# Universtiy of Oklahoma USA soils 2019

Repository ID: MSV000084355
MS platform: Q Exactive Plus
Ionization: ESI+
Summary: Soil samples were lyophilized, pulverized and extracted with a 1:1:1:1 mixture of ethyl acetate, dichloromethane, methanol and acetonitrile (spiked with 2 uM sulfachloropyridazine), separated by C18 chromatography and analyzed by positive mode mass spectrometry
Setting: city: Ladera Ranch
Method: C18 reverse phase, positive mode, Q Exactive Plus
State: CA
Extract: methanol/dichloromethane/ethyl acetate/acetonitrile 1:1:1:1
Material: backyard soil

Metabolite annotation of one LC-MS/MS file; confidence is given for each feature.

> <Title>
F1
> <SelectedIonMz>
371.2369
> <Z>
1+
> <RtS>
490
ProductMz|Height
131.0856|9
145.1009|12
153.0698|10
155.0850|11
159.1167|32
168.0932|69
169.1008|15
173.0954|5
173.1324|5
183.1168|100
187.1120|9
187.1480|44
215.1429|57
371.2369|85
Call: The ion is best explained as C27H31O+.

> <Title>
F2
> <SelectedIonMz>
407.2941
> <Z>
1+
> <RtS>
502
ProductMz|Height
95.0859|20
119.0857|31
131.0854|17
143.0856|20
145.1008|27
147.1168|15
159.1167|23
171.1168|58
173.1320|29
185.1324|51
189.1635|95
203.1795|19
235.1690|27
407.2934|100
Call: The ion is C28H39O2+.

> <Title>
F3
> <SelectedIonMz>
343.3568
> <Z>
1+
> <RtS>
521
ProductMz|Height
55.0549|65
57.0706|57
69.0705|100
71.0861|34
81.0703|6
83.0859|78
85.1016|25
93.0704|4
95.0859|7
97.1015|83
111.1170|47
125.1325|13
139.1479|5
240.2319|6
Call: C22H47O2+; most likely C22H46O2 as [M+H]+. No structure assigned.
Candidates for C22H46O2 [M+H]+, with the chance of each: 0.06 1,22-Docosanediol, OCCCCCCCCCCCCCCCCCCCCCCO; 0.05 docosane-1,13-diol, CCCCCCCCCC(O)CCCCCCCCCCCCO; 0.03 CC(O)CCCCCCCCCCCCCCCCCCCCO (in silico); 0.03 CCCCCCCCCCC(O)CCCCCCCCCCCO (in silico); 0.83 none of these

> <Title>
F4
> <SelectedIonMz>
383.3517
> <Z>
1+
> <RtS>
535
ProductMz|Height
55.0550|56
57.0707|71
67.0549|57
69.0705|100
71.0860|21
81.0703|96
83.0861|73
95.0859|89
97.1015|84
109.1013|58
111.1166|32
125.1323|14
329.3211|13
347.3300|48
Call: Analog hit: 9,10-Dihydroxystearic acid | CCCCCCCCC(O)C(O)CCCCCCCC(=O)O | [M+H-H2O]+ | delta +84.0939 | +C6H12. That gives C24H47O3+. Most simply C6H12 more (longer chain), position undetermined. The scaffold is a hypothesis.

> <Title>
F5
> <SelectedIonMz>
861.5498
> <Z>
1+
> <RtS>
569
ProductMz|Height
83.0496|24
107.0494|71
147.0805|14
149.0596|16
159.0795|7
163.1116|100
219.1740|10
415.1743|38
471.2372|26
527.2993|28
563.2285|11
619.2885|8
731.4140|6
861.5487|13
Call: Unknown.

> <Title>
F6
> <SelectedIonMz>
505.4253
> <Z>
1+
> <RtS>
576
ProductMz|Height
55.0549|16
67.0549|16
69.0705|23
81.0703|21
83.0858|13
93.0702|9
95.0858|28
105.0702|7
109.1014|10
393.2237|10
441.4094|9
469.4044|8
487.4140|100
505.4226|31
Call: Ion formula probably C32H57O4+.

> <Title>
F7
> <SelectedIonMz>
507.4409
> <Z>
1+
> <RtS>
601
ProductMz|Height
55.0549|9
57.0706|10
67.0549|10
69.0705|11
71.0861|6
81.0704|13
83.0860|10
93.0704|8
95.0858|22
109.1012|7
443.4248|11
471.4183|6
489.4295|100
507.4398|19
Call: The ion is C32H59O4+.

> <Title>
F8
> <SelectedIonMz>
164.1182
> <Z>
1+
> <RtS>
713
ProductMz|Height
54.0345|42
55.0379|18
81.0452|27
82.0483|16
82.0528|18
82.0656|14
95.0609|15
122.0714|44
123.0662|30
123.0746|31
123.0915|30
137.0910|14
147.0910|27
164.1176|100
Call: The ion is C9H14N3+.
